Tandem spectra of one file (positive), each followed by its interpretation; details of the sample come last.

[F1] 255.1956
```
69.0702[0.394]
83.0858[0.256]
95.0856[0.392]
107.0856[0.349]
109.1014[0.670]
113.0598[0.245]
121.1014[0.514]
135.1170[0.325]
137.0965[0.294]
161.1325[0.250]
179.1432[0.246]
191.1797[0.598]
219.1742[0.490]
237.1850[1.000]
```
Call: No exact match. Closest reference: 1-methyl-4-(6-methylhept-5-en-2-yl)-2,3-dioxabicyclo[2.2.2]oct-5-ene, CC(C)=CCCC(C)C12C=CC(C)(CC1)OO2 ([M+H]+ 237.1849), shifted by +18.0106 (+H2O). (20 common, 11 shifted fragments) Ion formula C15H27O3+. The formula is firmer than the structure. Elutes at 4.6 min.
Fragment ions: 69.0702: C5H9+ | 83.0858: C6H11+ | 95.0856: C7H11+ | 107.0856: C8H11+ | 109.1014: C8H13+ | 113.0598: C6H9O2+ | 121.1014: C9H13+ | 135.1170: C10H15+ | 137.0965: C9H13O+ | 161.1325: C12H17+ (loss of C3H10O3) | 179.1432: C12H19O+ (loss of C3H8O2) | 191.1797: C14H23+ (loss of CH2O2 + H2O) | 219.1742: C15H23O+ (loss of 2 H2O) | 237.1850: C15H25O2+ (loss of H2O)

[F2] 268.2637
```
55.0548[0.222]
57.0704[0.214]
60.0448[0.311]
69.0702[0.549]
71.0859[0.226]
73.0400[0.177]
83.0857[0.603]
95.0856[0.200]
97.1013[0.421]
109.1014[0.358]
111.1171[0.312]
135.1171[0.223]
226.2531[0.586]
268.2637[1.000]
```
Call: Ion formula C17H34NO+; adduct and structure open. Estimated probability 0.99. Elutes at 4.8 min.
Fragment ions: 55.0548: C4H7+ | 57.0704: C4H9+ | 60.0448: C2H6NO+ | 69.0702: C5H9+ | 71.0859: C5H11+ | 83.0857: C6H11+ | 95.0856: C7H11+ | 97.1013: C7H13+ | 109.1014: C8H13+ | 111.1171: C8H15+ | 135.1171: C10H15+ | 226.2531: C15H32N+ (loss of C2H2O) | 268.2637: C17H34NO+ (precursor)

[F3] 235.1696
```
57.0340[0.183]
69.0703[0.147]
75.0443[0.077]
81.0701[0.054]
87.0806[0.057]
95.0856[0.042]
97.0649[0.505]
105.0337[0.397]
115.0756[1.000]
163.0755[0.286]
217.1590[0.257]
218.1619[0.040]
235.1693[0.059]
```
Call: Ion formula C15H23O2+; adduct and structure open. Estimated probability 1.00. Elutes at 4.1 min.
Fragment ions: 57.0340: C3H5O+ | 69.0703: C5H9+ | 75.0443: C3H7O2+ | 81.0701: C6H9+ | 87.0806: C5H11O+ | 95.0856: C7H11+ | 97.0649: C6H9O+ | 105.0337: C7H5O+ | 115.0756: C6H11O2+ | 163.0755: C10H11O2+ (loss of C5H12) | 217.1590: C15H21O+ (loss of H2O) | 235.1693: C15H23O2+ (precursor)

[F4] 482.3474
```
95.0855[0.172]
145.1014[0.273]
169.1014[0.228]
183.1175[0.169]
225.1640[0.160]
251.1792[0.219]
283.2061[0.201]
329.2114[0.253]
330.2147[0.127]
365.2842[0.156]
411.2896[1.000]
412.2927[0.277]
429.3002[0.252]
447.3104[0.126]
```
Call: C27H48NO6+; most likely C27H44O6 as [M+NH4]+. No structure assigned. Estimated probability 0.92. Elutes at 4.3 min.
Structure candidates for C27H44O6 [M+NH4]+, most likely first: Ecdysone, CC(C(O)CCC(C)(C)O)C1CCC2(O)C3=CC(=O)C4CC(O)C(O)CC4(C)C3CCC12C: 0.15 | Ponasterone A, CC(C)CCC(O)C(C)(O)C1CCC2(O)C3=CC(=O)C4CC(O)C(O)CC4(C)C3CCC12C: 0.08 | CC(=CCCC(C)C1CCC2C3C(O)CC4CC(O)CC(O)C4(C)C3CC(O)C12C)C(=O)O: 0.03 | none of these: 0.74
Fragment ions: 95.0855: C7H11+ | 145.1014: C11H13+ | 169.1014: C13H13+ | 183.1175: C14H15+ | 225.1640: C17H21+ | 251.1792: C19H23+ | 365.2842: C26H37O+ | 411.2896: C27H39O3+ (loss of H9NO3) | 429.3002: C27H41O4+ (loss of 2 H2O + NH3) | 447.3104: C27H43O5+ (loss of H2O + NH3)

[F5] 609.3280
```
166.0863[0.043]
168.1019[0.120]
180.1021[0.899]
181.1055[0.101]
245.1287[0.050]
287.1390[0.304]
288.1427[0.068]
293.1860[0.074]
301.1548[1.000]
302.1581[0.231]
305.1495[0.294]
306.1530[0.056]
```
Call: Ion formula C33H45N4O7+; adduct and structure open. Estimated probability 0.97. Elutes at 4.0 min.
Fragment ions: 166.0863: C9H12NO2+ | 168.1019: C9H14NO2+ | 180.1021: C10H14NO2+ | 245.1287: C14H17N2O2+ | 287.1390: C16H19N2O3+ | 293.1860: C16H25N2O3+ | 301.1548: C17H21N2O3+ | 305.1495: C16H21N2O4+

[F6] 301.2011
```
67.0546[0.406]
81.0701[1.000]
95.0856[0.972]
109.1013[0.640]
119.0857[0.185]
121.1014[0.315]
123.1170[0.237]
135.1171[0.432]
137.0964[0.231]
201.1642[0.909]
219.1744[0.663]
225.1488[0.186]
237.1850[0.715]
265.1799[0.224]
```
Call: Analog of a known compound (O=C(O)CCCCCCCCCCC(=O)CCCCC(=O)O); mass difference -14.0157, -CH2. 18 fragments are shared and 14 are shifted. That gives C16H28O5 ([M+H]+). Most simply one CH2 fewer (demethylated form or lower homolog), position undetermined. The formula is firmer than the structure. Elutes at 4.1 min.
Fragment ions: 67.0546: C5H7+ | 81.0701: C6H9+ | 95.0856: C7H11+ | 109.1013: C8H13+ | 119.0857: C9H11+ | 121.1014: C9H13+ | 123.1170: C9H15+ | 135.1171: C10H15+ | 137.0964: C9H13O+ | 201.1642: C15H21+ | 219.1744: C15H23O+ (loss of CH6O4) | 237.1850: C15H25O2+ (loss of CH2O2 + H2O) | 265.1799: C16H25O3+ (loss of 2 H2O)

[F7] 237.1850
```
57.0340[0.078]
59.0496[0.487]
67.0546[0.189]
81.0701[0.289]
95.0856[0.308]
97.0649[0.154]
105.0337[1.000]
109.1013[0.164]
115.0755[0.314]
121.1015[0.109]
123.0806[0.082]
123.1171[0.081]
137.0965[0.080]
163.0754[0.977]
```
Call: Ion formula C15H25O2+; adduct and structure open. Estimated probability 1.00. Possibly an in-source product of F6. Elutes at 4.1 min.
Fragment ions: 57.0340: C3H5O+ | 59.0496: C3H7O+ | 67.0546: C5H7+ | 81.0701: C6H9+ | 95.0856: C7H11+ | 97.0649: C6H9O+ | 105.0337: C7H5O+ | 109.1013: C8H13+ | 115.0755: C6H11O2+ | 121.1015: C9H13+ | 123.0806: C8H11O+ | 123.1171: C9H15+ | 137.0965: C9H13O+

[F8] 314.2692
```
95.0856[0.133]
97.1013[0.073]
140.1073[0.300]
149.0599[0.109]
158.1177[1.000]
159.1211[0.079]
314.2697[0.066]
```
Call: C18H36NO3+; most likely C18H35NO3 as [M+H]+. No structure assigned. Estimated probability 0.79. Elutes at 4.1 min.
Fragment ions: 95.0856: C7H11+ | 97.1013: C7H13+ | 140.1073: C8H14NO+ | 158.1177: C8H16NO2+ | 314.2697: C18H36NO3+ (precursor)

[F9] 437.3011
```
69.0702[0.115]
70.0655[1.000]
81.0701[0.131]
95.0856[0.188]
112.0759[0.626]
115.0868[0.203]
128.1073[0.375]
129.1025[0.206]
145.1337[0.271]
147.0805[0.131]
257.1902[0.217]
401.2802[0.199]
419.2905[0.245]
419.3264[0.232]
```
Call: Ion formula probably C24H41N2O5+. Estimated probability 0.77. Elutes at 4.4 min.
Fragment ions: 69.0702: C5H9+ | 70.0655: C4H8N+ | 81.0701: C6H9+ | 95.0856: C7H11+ | 112.0759: C6H10NO+ | 115.0868: C5H11N2O+ | 128.1073: C7H14NO+ | 129.1025: C6H13N2O+ | 145.1337: C7H17N2O+ | 147.0805: C10H11O+ | 257.1902: C18H25O+ | 401.2802: C24H37N2O3+ (loss of 2 H2O) | 419.2905: C24H39N2O4+ (loss of H2O)

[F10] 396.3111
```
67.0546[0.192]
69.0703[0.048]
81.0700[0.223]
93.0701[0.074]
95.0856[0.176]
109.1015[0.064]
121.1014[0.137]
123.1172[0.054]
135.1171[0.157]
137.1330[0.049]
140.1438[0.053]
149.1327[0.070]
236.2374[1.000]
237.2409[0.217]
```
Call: Ion formula C23H42NO4+; adduct and structure open. Estimated probability 0.94. Elutes at 4.8 min.
Fragment ions: 67.0546: C5H7+ | 69.0703: C5H9+ | 81.0700: C6H9+ | 93.0701: C7H9+ | 95.0856: C7H11+ | 109.1015: C8H13+ | 121.1014: C9H13+ | 123.1172: C9H15+ | 135.1171: C10H15+ | 137.1330: C10H17+ | 140.1438: C9H18N+ | 149.1327: C11H17+ | 236.2374: C16H30N+

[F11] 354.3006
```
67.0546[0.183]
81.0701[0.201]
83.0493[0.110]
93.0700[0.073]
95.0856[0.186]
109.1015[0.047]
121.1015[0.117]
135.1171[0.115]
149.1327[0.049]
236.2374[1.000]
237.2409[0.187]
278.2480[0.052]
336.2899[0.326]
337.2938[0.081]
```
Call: C21H40NO3+; most likely C21H39NO3 as [M+H]+. No structure assigned. Estimated probability 0.90. Elutes at 4.5 min.
Fragment ions: 67.0546: C5H7+ | 81.0701: C6H9+ | 83.0493: C5H7O+ | 93.0700: C7H9+ | 95.0856: C7H11+ | 109.1015: C8H13+ | 121.1015: C9H13+ | 135.1171: C10H15+ | 149.1327: C11H17+ | 236.2374: C16H30N+ | 278.2480: C18H32NO+ (loss of C3H8O2) | 336.2899: C21H38NO2+ (loss of H2O)

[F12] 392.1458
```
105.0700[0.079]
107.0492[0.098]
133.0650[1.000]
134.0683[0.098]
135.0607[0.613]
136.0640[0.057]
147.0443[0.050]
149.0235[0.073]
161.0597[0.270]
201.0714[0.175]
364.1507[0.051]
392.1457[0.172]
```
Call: Putatively Ezetimibe (C24H21F2NO3, [M+H-H2O]+): c1cc(O)ccc1C1C(CCC(O)c2ccc(F)cc2)C(=O)N1c1ccc(F)cc1 Stereochemistry is not determined. Elutes at 4.6 min.
Fragment ions: 105.0700: C8H9+ | 107.0492: C7H7O+ | 133.0650: C9H9O+ | 135.0607: C9H8F+ | 147.0443: C9H7O2+ | 161.0597: C10H9O2+ | 201.0714: C13H10FO+ | 364.1507: C23H20F2NO+ (loss of CO) | 392.1457: C24H20F2NO2+ (precursor)

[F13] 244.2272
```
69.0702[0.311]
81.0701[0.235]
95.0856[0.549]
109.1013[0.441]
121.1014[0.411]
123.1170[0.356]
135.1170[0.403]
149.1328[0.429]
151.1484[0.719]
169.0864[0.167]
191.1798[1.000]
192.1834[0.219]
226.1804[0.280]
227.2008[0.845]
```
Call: Ion formula C14H30NO2+; adduct and structure open. Estimated probability 1.00. Elutes at 4.9 min.
Fragment ions: 69.0702: C5H9+ | 81.0701: C6H9+ | 95.0856: C7H11+ | 109.1013: C8H13+ | 121.1014: C9H13+ | 123.1170: C9H15+ | 149.1328: C11H17+ (loss of C3H13NO2) | 151.1484: C11H19+ (loss of C3H11NO2) | 191.1798: C14H23+ (loss of 2 H2O + NH3) | 227.2008: C14H27O2+ (loss of NH3)

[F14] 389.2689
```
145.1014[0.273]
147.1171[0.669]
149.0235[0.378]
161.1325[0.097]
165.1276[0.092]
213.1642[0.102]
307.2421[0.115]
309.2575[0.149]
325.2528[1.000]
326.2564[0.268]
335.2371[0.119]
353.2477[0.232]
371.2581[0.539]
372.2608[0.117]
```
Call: Ion formula C24H37O4+; adduct and structure open. Class: Steroids and steroid derivatives. Estimated probability 1.00. Elutes at 4.8 min.
Fragment ions: 145.1014: C11H13+ | 147.1171: C11H15+ | 149.0235: C8H5O3+ | 161.1325: C12H17+ | 165.1276: C11H17O+ | 213.1642: C16H21+ | 307.2421: C23H31+ (loss of CH6O4) | 309.2575: C23H33+ (loss of CH4O4) | 325.2528: C23H33O+ (loss of CH2O2 + H2O) | 335.2371: C24H31O+ (loss of 3 H2O) | 353.2477: C24H33O2+ (loss of 2 H2O) | 371.2581: C24H35O3+ (loss of H2O)

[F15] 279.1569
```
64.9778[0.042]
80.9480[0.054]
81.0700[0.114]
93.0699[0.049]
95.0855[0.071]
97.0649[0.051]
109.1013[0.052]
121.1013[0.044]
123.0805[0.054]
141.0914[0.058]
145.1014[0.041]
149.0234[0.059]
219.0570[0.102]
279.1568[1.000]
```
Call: Ion formula C14H24NaO4+; adduct and structure open. Another ion of the same compound would help confirm this. Estimated probability 0.95. Elutes at 4.3 min.
Fragment ions: 81.0700: C6H9+ | 93.0699: C7H9+ | 95.0855: C7H11+ | 97.0649: C6H9O+ | 109.1013: C8H13+ | 121.1013: C9H13+ | 123.0805: C8H11O+ | 141.0914: C8H13O2+ | 145.1014: C11H13+ | 279.1568: C14H24NaO4+ (precursor)

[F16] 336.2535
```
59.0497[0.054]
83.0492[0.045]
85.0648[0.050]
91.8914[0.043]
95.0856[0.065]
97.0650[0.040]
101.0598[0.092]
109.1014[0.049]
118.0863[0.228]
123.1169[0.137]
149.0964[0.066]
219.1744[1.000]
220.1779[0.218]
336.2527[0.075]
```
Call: Ion formula C20H34NO3+; adduct and structure open. Estimated probability 0.99. Elutes at 3.9 min.
Fragment ions: 59.0497: C3H7O+ | 83.0492: C5H7O+ | 85.0648: C5H9O+ | 95.0856: C7H11+ | 97.0650: C6H9O+ | 101.0598: C5H9O2+ | 109.1014: C8H13+ | 118.0863: C5H12NO2+ | 123.1169: C9H15+ | 149.0964: C10H13O+ | 219.1744: C15H23O+ | 336.2527: C20H34NO3+ (precursor)

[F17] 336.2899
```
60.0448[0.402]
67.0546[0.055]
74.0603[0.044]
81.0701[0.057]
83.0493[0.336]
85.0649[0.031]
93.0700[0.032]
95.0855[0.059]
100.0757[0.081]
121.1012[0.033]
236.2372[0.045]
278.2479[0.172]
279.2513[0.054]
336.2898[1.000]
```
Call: Ion formula C21H38NO2+; adduct and structure open. Estimated probability 0.99. Elutes at 4.8 min.
Fragment ions: 60.0448: C2H6NO+ | 67.0546: C5H7+ | 74.0603: C3H8NO+ | 81.0701: C6H9+ | 83.0493: C5H7O+ | 85.0649: C5H9O+ | 93.0700: C7H9+ | 95.0855: C7H11+ | 100.0757: C5H10NO+ | 121.1012: C9H13+ | 236.2372: C16H30N+ | 278.2479: C18H32NO+ (loss of C3H6O) | 336.2898: C21H38NO2+ (precursor)

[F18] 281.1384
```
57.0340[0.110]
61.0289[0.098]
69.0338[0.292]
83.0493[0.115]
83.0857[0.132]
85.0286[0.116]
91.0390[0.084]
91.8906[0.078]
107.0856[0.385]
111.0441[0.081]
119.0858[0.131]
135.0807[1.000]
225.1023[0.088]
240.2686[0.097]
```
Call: Ion formula C15H21O5+; adduct and structure open. Estimated probability 1.00. Elutes at 4.8 min.
Structure candidates for C15H22O6 [M+H-H2O]+, most likely first: Cc1ccc(C2OC(CO)C(O)C(C(O)CO)O2)cc1C: 0.27 | Cc1ccc(C2OCC(O)C(C(O)C(O)CO)O2)cc1C: 0.09 | Cc1ccc(C2OCC(O)C(C(O)C(O)CO)O2)c(C)c1: 0.07 | none of these: 0.57
Fragment ions: 57.0340: C3H5O+ | 61.0289: C2H5O2+ | 69.0338: C4H5O+ | 83.0493: C5H7O+ | 83.0857: C6H11+ | 85.0286: C4H5O2+ | 91.0390: C3H7O3+ | 107.0856: C8H11+ | 111.0441: C6H7O2+ | 119.0858: C9H11+ | 135.0807: C9H11O+

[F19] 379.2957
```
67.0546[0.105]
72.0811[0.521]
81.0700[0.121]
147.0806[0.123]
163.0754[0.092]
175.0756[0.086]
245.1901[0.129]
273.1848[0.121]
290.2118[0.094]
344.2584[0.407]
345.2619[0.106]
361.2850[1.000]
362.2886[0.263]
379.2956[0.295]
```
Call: C22H39N2O3+; most likely C22H38N2O3 as [M+H]+. No structure assigned. Estimated probability 0.89. Elutes at 4.0 min.
Fragment ions: 67.0546: C5H7+ | 72.0811: C4H10N+ | 81.0700: C6H9+ | 147.0806: C10H11O+ | 163.0754: C10H11O2+ | 175.0756: C11H11O2+ | 245.1901: C17H25O+ | 290.2118: C18H28NO2+ (loss of C4H11NO) | 344.2584: C22H34NO2+ (loss of H2O + NH3) | 361.2850: C22H37N2O2+ (loss of H2O) | 379.2956: C22H39N2O3+ (precursor)

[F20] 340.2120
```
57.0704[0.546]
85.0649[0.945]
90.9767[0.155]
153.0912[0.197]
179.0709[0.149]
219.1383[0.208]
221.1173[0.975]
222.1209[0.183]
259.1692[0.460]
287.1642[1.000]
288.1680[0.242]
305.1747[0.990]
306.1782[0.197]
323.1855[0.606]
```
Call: C18H30NO5+; most likely C18H26O5 as [M+NH4]+. No structure assigned. Estimated probability 0.96. Elutes at 4.9 min.
Fragment ions: 57.0704: C4H9+ | 85.0649: C5H9O+ | 153.0912: C9H13O2+ | 179.0709: C10H11O3+ | 219.1383: C14H19O2+ | 221.1173: C13H17O3+ | 259.1692: C17H23O2+ (loss of CH7NO3) | 287.1642: C18H23O3+ (loss of 2 H2O + NH3) | 305.1747: C18H25O4+ (loss of H2O + NH3) | 323.1855: C18H27O5+ (loss of NH3)

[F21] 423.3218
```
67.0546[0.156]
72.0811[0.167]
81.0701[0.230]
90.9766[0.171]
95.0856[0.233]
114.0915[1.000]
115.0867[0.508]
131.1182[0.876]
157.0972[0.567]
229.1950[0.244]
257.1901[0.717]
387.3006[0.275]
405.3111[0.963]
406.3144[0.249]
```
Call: C24H43N2O4+; most likely C24H42N2O4 as [M+H]+. No structure assigned. Estimated probability 0.87. Elutes at 4.2 min.
Fragment ions: 67.0546: C5H7+ | 72.0811: C4H10N+ | 81.0701: C6H9+ | 95.0856: C7H11+ | 114.0915: C6H12NO+ | 115.0867: C5H11N2O+ | 131.1182: C6H15N2O+ | 157.0972: C7H13N2O2+ | 229.1950: C17H25+ | 387.3006: C24H39N2O2+ (loss of 2 H2O) | 405.3111: C24H41N2O3+ (loss of H2O)

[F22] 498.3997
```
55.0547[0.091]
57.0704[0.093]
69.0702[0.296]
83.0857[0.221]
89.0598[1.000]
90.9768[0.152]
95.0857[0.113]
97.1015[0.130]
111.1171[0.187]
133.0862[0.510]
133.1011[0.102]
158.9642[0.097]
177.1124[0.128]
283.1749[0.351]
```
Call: C25H56NO8+; most likely C25H52O8 as [M+NH4]+. No structure assigned. Estimated probability 0.96. Elutes at 4.6 min.
Structure candidates for C25H52O8 [M+NH4]+, most likely first: CCCCCCCCCCCC(O)COCCOCCOCCOCCOCCOCCO (in silico): 0.08 | CCCCCCCCCCC(O)CCOCCOCCOCCOCCOCCOCCO (in silico): 0.05 | none of these: 0.87
Fragment ions: 55.0547: C4H7+ | 57.0704: C4H9+ | 69.0702: C5H9+ | 83.0857: C6H11+ | 89.0598: C4H9O2+ | 95.0857: C7H11+ | 97.1015: C7H13+ | 111.1171: C8H15+ | 133.0862: C6H13O3+ | 133.1011: C10H13+ | 177.1124: C8H17O4+ | 283.1749: C12H27O7+

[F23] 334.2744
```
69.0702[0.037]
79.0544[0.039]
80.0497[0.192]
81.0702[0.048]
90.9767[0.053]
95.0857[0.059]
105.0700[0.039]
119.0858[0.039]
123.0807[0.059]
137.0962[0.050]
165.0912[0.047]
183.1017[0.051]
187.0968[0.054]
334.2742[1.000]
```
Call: Ion formula C21H36NO2+; adduct and structure open. Estimated probability 0.91. Elutes at 4.4 min.
Structure candidates for C21H32O2 [M+NH4]+, most likely first: pregnenolone, CC(=O)C1CCC2C3CC=C4CC(O)CCC4(C)C3CCC12C: 0.25 | none of these: 0.75
Fragment ions: 69.0702: C5H9+ | 79.0544: C6H7+ | 80.0497: C5H6N+ | 81.0702: C6H9+ | 95.0857: C7H11+ | 105.0700: C8H9+ | 119.0858: C9H11+ | 123.0807: C8H11O+ | 137.0962: C9H13O+ | 165.0912: C10H13O2+ | 334.2742: C21H36NO2+ (precursor)

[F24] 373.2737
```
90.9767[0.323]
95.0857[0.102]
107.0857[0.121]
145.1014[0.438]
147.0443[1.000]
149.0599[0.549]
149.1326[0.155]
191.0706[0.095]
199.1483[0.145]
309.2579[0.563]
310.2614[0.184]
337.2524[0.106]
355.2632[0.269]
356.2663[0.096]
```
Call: Ion formula C24H37O3+; adduct and structure open. Class: Steroids and steroid derivatives. Estimated probability 1.00. Elutes at 4.7 min.
Fragment ions: 95.0857: C7H11+ | 107.0857: C8H11+ | 145.1014: C11H13+ | 147.0443: C9H7O2+ | 149.0599: C9H9O2+ | 149.1326: C11H17+ | 191.0706: C11H11O3+ | 199.1483: C15H19+ | 309.2579: C23H33+ (loss of CH2O2 + H2O) | 337.2524: C24H33O+ (loss of 2 H2O) | 355.2632: C24H35O2+ (loss of H2O)

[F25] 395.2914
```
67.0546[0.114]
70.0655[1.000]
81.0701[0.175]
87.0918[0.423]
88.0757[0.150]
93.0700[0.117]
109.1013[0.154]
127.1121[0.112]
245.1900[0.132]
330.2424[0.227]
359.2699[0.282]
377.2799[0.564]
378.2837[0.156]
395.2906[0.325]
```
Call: C22H39N2O4+; most likely C22H38N2O4 as [M+H]+. No structure assigned. Estimated probability 0.80. Elutes at 3.9 min.
Fragment ions: 67.0546: C5H7+ | 70.0655: C4H8N+ | 81.0701: C6H9+ | 87.0918: C4H11N2+ | 88.0757: C4H10NO+ | 93.0700: C7H9+ | 109.1013: C8H13+ | 127.1121: C8H15O+ | 245.1900: C17H25O+ | 330.2424: C21H32NO2+ (loss of CH7NO2) | 359.2699: C22H35N2O2+ (loss of 2 H2O) | 377.2799: C22H37N2O3+ (loss of H2O) | 395.2906: C22H39N2O4+ (precursor)

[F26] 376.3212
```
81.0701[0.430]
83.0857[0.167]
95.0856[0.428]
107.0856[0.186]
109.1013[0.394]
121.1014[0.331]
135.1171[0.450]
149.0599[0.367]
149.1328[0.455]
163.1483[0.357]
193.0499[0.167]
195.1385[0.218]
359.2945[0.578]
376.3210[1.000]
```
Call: Ion formula C24H42NO2+; adduct and structure open. Class: Steroids and steroid derivatives. Estimated probability 1.00. Elutes at 4.4 min.
Fragment ions: 81.0701: C6H9+ | 83.0857: C6H11+ | 95.0856: C7H11+ | 107.0856: C8H11+ | 109.1013: C8H13+ | 121.1014: C9H13+ | 135.1171: C10H15+ | 149.0599: C9H9O2+ | 149.1328: C11H17+ | 163.1483: C12H19+ | 195.1385: C12H19O2+ | 359.2945: C24H39O2+ (loss of NH3) | 376.3210: C24H42NO2+ (precursor)

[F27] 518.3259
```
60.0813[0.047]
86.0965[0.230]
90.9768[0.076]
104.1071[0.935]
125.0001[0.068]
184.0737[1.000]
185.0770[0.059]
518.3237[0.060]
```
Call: Fragments are those of a lysophosphatidylcholine. Mass fits LPC 18:3, C26H48NO7P, as [M+H]+. Double-bond position and branching are not determined. Elutes at 4.9 min.
Fragment ions: 60.0813: C3H10N+ | 86.0965: C5H12N+ | 104.1071: C5H14NO+ | 125.0001: C2H6O4P+ | 184.0737: C5H15NO4P+ | 518.3237: C26H49NO7P+ (precursor)

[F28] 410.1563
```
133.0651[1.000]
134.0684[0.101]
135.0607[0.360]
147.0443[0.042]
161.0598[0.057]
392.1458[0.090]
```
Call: Ezetimibe, C24H21F2NO3, [M+H]+, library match (level 2). SMILES O=C1C(CCC(O)c2ccc(F)cc2)C(c2ccc(O)cc2)N1c1ccc(F)cc1 Regioisomers cannot be ruled out by MS2. Elutes at 4.6 min.
Fragment ions: 133.0651: C9H9O+ | 135.0607: C9H8F+ | 147.0443: C9H7O2+ | 161.0598: C10H9O2+ | 392.1458: C24H20F2NO2+ (loss of H2O)

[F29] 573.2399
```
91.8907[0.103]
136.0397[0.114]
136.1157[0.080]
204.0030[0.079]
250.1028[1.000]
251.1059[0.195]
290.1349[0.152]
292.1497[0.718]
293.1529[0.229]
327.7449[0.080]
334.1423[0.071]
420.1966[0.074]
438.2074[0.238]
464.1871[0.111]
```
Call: C33H34FN2O6+; most likely C33H33FN2O6 as [M+H]+. No structure assigned. Estimated probability 0.94. Elutes at 4.9 min.
Fragment ions: 250.1028: C17H13FN+ | 290.1349: C20H17FN+ | 292.1497: C20H19FN+

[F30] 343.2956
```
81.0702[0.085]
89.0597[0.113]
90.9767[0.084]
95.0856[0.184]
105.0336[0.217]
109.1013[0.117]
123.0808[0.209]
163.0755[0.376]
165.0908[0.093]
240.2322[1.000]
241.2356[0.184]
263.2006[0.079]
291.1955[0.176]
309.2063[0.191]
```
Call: Ion formula C19H39N2O3+; adduct and structure open. Estimated probability 1.00. Elutes at 4.3 min.
Fragment ions: 81.0702: C6H9+ | 95.0856: C7H11+ | 105.0336: C7H5O+ | 109.1013: C8H13+ | 123.0808: C8H11O+ | 163.0755: C10H11O2+ | 165.0908: C10H13O2+ | 240.2322: C15H30NO+

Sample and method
Sample origin: Homo sapiens
Instrument: Q Exactive
Study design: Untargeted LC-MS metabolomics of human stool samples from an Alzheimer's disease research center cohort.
Run details: material: stool
Dataset: U19 Stanford ADRC Samples
Repository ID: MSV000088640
